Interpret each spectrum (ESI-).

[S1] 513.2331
56.9197		7;
57.0271		4;
57.0312		14;
59.0137		8 C2H3O2-;
71.0138		6 C3H3O2-;
75.0086		8 C2H3O3-;
85.0294		11 C4H5O2-;
99.0088		6 C4H3O3-;
103.0033		5 C3H3O4-;
113.0242		48 C5H5O3-;
117.0194		4 C4H5O4-;
129.0190		4;
150.0682		3;
157.0865		10 C8H13O3-;
175.0244		21 C6H7O6-;
179.1074		10 C11H15O2-;
319.1911		5 C19H27O4- (C6H10O7 lost);
336.1931		15 C19H28O5-•;
337.2012		100 C19H29O5- (C6H8O6 lost);
389.2073		3;
451.2324		4;
467.3392		5
Interpretation: Composition C25H37O11-; not identified further. Retention time: 3.9 min. Collision energy 30.

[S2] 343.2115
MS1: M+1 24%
79.9574		2;
80.9650		3;
83.0498		2 C5H7O-;
97.0658		1 C6H9O-;
125.8732		3;
135.0813		4 C9H11O-;
153.0919		2 C9H13O2- (C9H18O4 lost);
171.1025		8 C9H15O3- (C9H16O3 lost);
185.1186		1 C10H17O3- (C8H14O3 lost);
201.1134		2 C10H17O4- (C8H14O2 lost);
211.1324		1;
249.1500		3 C15H21O3- (C3H10O3 lost);
255.1613		1;
261.1493		1 C16H21O3- (C2H10O3 lost);
267.1600		2 C15H23O4- (C3H8O2 lost);
281.1764		1;
285.1706		2 C15H25O5- (C3H6O lost);
289.1801		2 C18H25O3- (3 H2O lost);
299.1865		1 C16H27O5- (C2H4O lost);
307.1908		2 C18H27O4- (2 H2O lost);
325.2021		4 C18H29O5- (H2O lost);
343.2119		100 precursor
Interpretation: Composition C18H31O6-; not identified further. Retention time: 3.9 min. Collision energy 30.

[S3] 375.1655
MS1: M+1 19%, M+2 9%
57.0345		3 C3H5O-;
59.0137		4 C2H3O2-;
71.0138		4 C3H3O2-;
75.0087		20 C2H3O3-;
80.9652		5;
85.0294		27 C4H5O2-;
87.0087		3 C3H3O3-;
95.0139		4 C5H3O2-;
99.0086		5 C4H3O3-;
103.0034		2 C3H3O4-;
113.0242		27 C5H5O3-;
124.0073		3;
129.0190		3 C5H5O4-;
155.1438		3 C10H19O-;
157.0139		7 C6H5O5-;
175.0242		7 C6H7O6-;
199.1336		16 C11H19O3- (C6H8O6 lost);
313.1651		6 C16H25O6- (CH2O3 lost);
315.1429		2;
331.1778		4;
357.1556		7 C17H25O8- (H2O lost);
375.1653		100 precursor
Interpretation: Composition C17H27O9-; not identified further. Retention time: 3.9 min. Collision energy 30.

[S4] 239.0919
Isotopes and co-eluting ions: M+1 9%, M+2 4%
59.0137		100 C2H3O2- (C10H12O3 lost);
74.0248		5;
79.9574		9;
80.9650		3;
87.0089		3;
96.9603		6;
133.1018		15 C10H13- (C2H2O5 lost);
135.0820		2;
195.1026		22 C11H15O3- (CO2 lost);
239.0955		3
Interpretation: C12H15O5-; most likely C12H16O5 as [M-H]-. No structure assigned. Retention time: 3.9 min. Collision energy 30.
Candidates for C12H16O5 [M-H]-, with the chance of each: O=C(O)CC=CCC1C(=O)CCC1CC(=O)O (in silico) 0.12 | 2-carboxyethyl-5-furanpentanoic acid, O=C(O)CCCCc1ccc(CCC(=O)O)o1 0.07 | O=C(O)CC1CCC2OC3CC2(CCC3=O)O1 0.07 | O=C(O)CC1CCC2OC3CC2(CC2OC23)O1 0.05 | 3-methyl-5-carboxypropyl-2-furanpropanoic acid, Cc1cc(CCCC(=O)O)oc1CCC(=O)O 0.03 | something else 0.66

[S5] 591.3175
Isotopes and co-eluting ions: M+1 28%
80.9652		7;
120.0816		26 C8H10N-;
124.0765		29 C7H10NO-;
134.0976		7 C9H12N-;
164.0717		23 C9H10NO2-;
243.1497		33 C15H19N2O-;
245.1654		53 C15H21N2O-;
247.1807		14 C15H23N2O-;
253.1706		19 C17H21N2-;
257.1657		24 C16H21N2O-;
259.1813		42 C16H23N2O-;
289.1553		38 C16H21N2O3-;
291.1707		100 C16H23N2O3-;
378.2538		88 C24H32N3O-;
379.2594		9;
422.2440		42 C25H32N3O3- (C8H11NO3 lost);
423.2518		13 C25H33N3O3-•;
503.3403		23;
511.2555		10 C27H35N4O6- (C6H8 lost);
512.2681		15 C32H36N2O4-•;
547.3278		92 C32H43N4O4- (CO2 lost);
591.3235		28 precursor
Interpretation: C33H43N4O6-; most likely C33H44N4O6 as [M-H]-. No structure assigned. Retention time: 4.0 min. Collision energy 30.
Candidates for C33H44N4O6 [M-H]-, with the chance of each: Urobilinogen, CCC1=C(C)C(Cc2[nH]c(Cc3[nH]c(CC4NC(=O)C(C)=C4CC)c(C)c3CCC(=O)O)c(CCC(=O)O)c2C)NC1=O 0.30 | something else 0.70

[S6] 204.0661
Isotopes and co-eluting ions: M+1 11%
82.0297		4 C4H4NO- (C7H6O2 lost);
103.0551		5 C8H7- (C3H3NO3 lost);
117.0707		9 C9H9- (C2HNO3 lost);
130.0659		43 C9H8N- (C2H2O3 lost);
132.0816		15 C9H10N- (C2O3 lost);
160.0763		100 C10H10NO- (CO2 lost);
161.0798		2;
204.0662		21 precursor
Interpretation: C11H10NO3-; most likely C11H11NO3 as [M-H]-. No structure assigned. Retention time: 4.0 min. Collision energy 30.
Candidates for C11H11NO3 [M-H]-, with the chance of each: N-Cinnamoylglycine, O=C(O)CNC(=O)C=Cc1ccccc1 0.48 | something else 0.52

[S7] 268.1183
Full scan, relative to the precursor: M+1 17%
74.0246		100 C2H4NO2- (C11H14O3 lost);
79.9574		5;
80.9651		6;
99.0453		2;
149.0971		4 C10H13O- (C3H5NO4 lost);
168.0672		3;
193.0865		20 C11H13O3- (C2H5NO2 lost);
211.0971		8 C11H15O4- (C2H3NO lost);
224.1287		5 C12H18NO3- (CO2 lost);
250.1084		7 C13H16NO4- (H2O lost);
268.1196		22 precursor
Interpretation: Composition C13H18NO5-; not identified further. Retention time: 3.9 min. Collision energy 30.

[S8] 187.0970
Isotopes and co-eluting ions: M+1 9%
97.0658		2;
107.0498		2;
125.0969		100 C8H13O- (CH2O3 lost);
141.8679		12;
169.0866		8 C9H13O3- (H2O lost);
187.0972		96 precursor
Interpretation: C9H15O4-; most likely C9H16O4 as [M-H]-. No structure assigned. Retention time: 4.0 min. Collision energy 30.
Candidates for C9H16O4 [M-H]-, with the chance of each: Azelaic acid, O=C(O)CCCCCCCC(=O)O 0.30 | something else 0.70

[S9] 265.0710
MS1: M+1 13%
55.0189		7 C3H3O-;
57.0345		40 C3H5O-;
59.0137		33 C2H3O2-;
79.9572		2;
80.9651		7;
83.0137		9 C4H3O2- (C9H10O4 lost);
85.0293		100 C4H5O2- (C9H8O4 lost);
87.0087		3;
95.0137		7 C5H3O2- (C8H10O4 lost);
96.9600		3;
107.0500		93 C7H7O- (C6H6O5 lost);
113.0242		6 C5H5O3- (C8H8O3 lost);
157.0143		5 C6H5O5- (C7H8O lost);
221.0845		3;
265.0721		14 precursor
Interpretation: Composition C13H13O6-; not identified further. Retention time: 3.9 min. Collision energy 30.

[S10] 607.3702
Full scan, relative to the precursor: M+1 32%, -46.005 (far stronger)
80.9651		10;
105.0061		6;
153.8573		6;
156.8809		6;
561.3644		100 C30H49N4O6- (CH2O2 lost)
Interpretation: Composition C31H51N4O8-; not identified further. Likely class: Steroids and steroid derivatives. Another ion of the same compound would help confirm this. Retention time: 4.0 min. Collision energy 30.

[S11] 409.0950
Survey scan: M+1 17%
59.0138		4 C2H3O2-;
79.9571		5;
80.9653		6 HO3S-;
152.9955		10;
165.0554		31 C9H9O3-;
245.0120		95 C9H9O6S- (C10H12O2 lost);
329.1388		36 C19H21O5- (SO3 lost);
349.2387		2;
409.0959		100 precursor
Interpretation: C19H21O8S-; most likely C19H22O8S as [M-H]-. No structure assigned. Retention time: 4.0 min. Collision energy 30.

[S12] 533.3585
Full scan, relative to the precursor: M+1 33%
145.0979		8 C6H13N2O2-;
489.3690		1 C29H49N2O4- (CO2 lost);
533.3588		100 precursor
Interpretation: C30H49N2O6-; most likely C30H50N2O6 as [M-H]-. No structure assigned. Retention time: 3.9 min. Collision energy 30.
Candidates for C30H50N2O6 [M-H]-, with the chance of each: CC(CCC(=O)NC(CCCCN)C(=O)O)C1CCC2C3C(O)CC4CC(O)CCC4(C)C3CC(=O)C12C (in silico) 0.09 | CC(CCC(=O)NC(CCCCN)C(=O)O)C1CCC2C3C(=O)C(O)C4CC(O)CCC4(C)C3CCC12C (in silico) 0.06 | something else 0.85

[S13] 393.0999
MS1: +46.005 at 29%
79.9573		9;
80.9651		5 HO3S-;
126.0032		3;
149.0605		27 C9H9O2-;
163.0762		9 C10H11O2-;
229.0171		99 C9H9O5S- (C10H12O2 lost);
243.0327		31 C10H11O5S- (C9H10O2 lost);
311.2195		2;
313.1069		17 C18H17O5- (CH4O2S lost);
313.1454		7;
393.0996		100 precursor
Interpretation: Composition C19H21O7S-; not identified further. Retention time: 4.0 min. Collision energy 30.

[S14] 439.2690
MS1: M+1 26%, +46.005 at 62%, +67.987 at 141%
59.0137		42 C2H3O2-;
63.9545		1;
79.9573		1;
80.9651		4;
120.0132		1;
160.8951		1;
243.1054		1;
249.1506		1;
259.0285		1;
281.0873		2;
314.1542		1;
340.3189		1;
343.2297		2;
349.2395		1;
361.2363		2;
377.2318		2 C22H33O5- (C2H6O2 lost);
379.2479		28 C22H35O5- (C2H4O2 lost);
393.2291		1;
403.2390		1;
421.2585		11 C24H37O6- (H2O lost);
439.2699		100 precursor
Interpretation: Composition C24H39O7-; not identified further. Retention time: 3.9 min. Collision energy 30.

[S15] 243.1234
59.0137		25 C2H3O2- (C10H16O3 lost);
74.0245		4;
79.9573		7;
80.9652		9;
96.9601		4;
139.1126		5 C9H15O- (C3H4O4 lost);
163.1123		2;
181.1230		51 C11H17O2- (CH2O3 lost);
183.0810		2;
183.1023		100 C10H15O3- (C2H4O2 lost);
183.1236		2;
184.1061		2;
199.1342		4;
225.1133		15 C12H17O4- (H2O lost);
243.1235		62 precursor
Interpretation: Composition C12H19O5-; not identified further. Retention time: 4.0 min. Collision energy 30.

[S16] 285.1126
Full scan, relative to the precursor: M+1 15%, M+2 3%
106.0422		4;
134.0735		3;
241.1227		100 C16H17O2- (CO2 lost);
267.1021		15 C17H15O3- (H2O lost);
285.1122		26 precursor
Interpretation: Composition C17H17O4-; not identified further. Retention time: 3.9 min. Collision energy 30.

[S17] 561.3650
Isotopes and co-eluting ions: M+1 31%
131.0823		1 C5H11N2O2-;
173.1040		6 C6H13N4O2-;
501.3317		1 C29H45N2O5- (CH4N2O lost);
519.3428		9 C29H47N2O6- (CH2N2 lost);
544.3379		1 C30H46N3O6- (NH3 lost);
561.3632		100 precursor
Interpretation: C30H49N4O6-; most likely C30H50N4O6 as [M-H]-. No structure assigned. Retention time: 4.0 min. Collision energy 30.
Candidates for C30H50N4O6 [M-H]-, with the chance of each: CC(CCC(=O)NC(CCCNC(=N)N)C(=O)O)C1CCC2C3C(O)CC4CC(=O)CCC4(C)C3CC(O)C12C (in silico) 0.10 | CC(CCC(=O)NC(CCCNC(=N)N)C(=O)O)C1CCC2C3C(=O)C(O)C4CC(O)CCC4(C)C3CCC12C (in silico) 0.04 | something else 0.86

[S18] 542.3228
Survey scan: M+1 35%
61.9884		1;
80.9653		1;
110.0725		1 C5H8N3-;
125.8731		2;
154.0620		8 C6H8N3O2-;
165.0559		1 C9H9O3-;
317.1039		2;
405.2638		1 C24H37O5- (C6H7N3O lost);
480.3237		2;
498.3346		1;
524.3143		1;
542.3234		100 precursor
Interpretation: Composition C30H44N3O6-; not identified further. Retention time: 3.9 min. Collision energy 30.

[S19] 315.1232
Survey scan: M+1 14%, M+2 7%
80.9652		2;
241.1229		87 C16H17O2- (C2H2O3 lost);
242.1260		3;
267.1020		14 C17H15O3- (CH4O2 lost);
271.1328		4 C17H19O3- (CO2 lost);
285.1126		34 C17H17O4- (CH2O lost);
297.1122		14 C18H17O4- (H2O lost);
315.1231		100 precursor
Interpretation: C18H19O5-; most likely C18H20O5 as [M-H]-. No structure assigned. Retention time: 3.9 min. Collision energy 30.

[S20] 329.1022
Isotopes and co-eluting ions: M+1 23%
59.0138		4;
225.0917		7 C15H13O2- (C3H4O4 lost);
239.1074		13 C16H15O2- (C2H2O4 lost);
241.1229		100 C16H17O2- (C2O4 lost);
242.1265		3;
267.1022		21 C17H15O3- (CH2O3 lost);
285.1126		63 C17H17O4- (CO2 lost);
311.0918		72 C18H15O5- (H2O lost);
312.0958		2;
329.1026		81 precursor
Interpretation: Composition C18H17O6-; not identified further. Retention time: 3.9 min. Collision energy 30.

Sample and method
Species: Mus musculus
Instrument: Thermo Orbitrap Exploris 120
This injection: treatment: saline control (gavage); time: 8 weeks; material: ileal contents; extract: 80% methanol-water; dose: 0 mg/kg; strain: C57BL/6J
Data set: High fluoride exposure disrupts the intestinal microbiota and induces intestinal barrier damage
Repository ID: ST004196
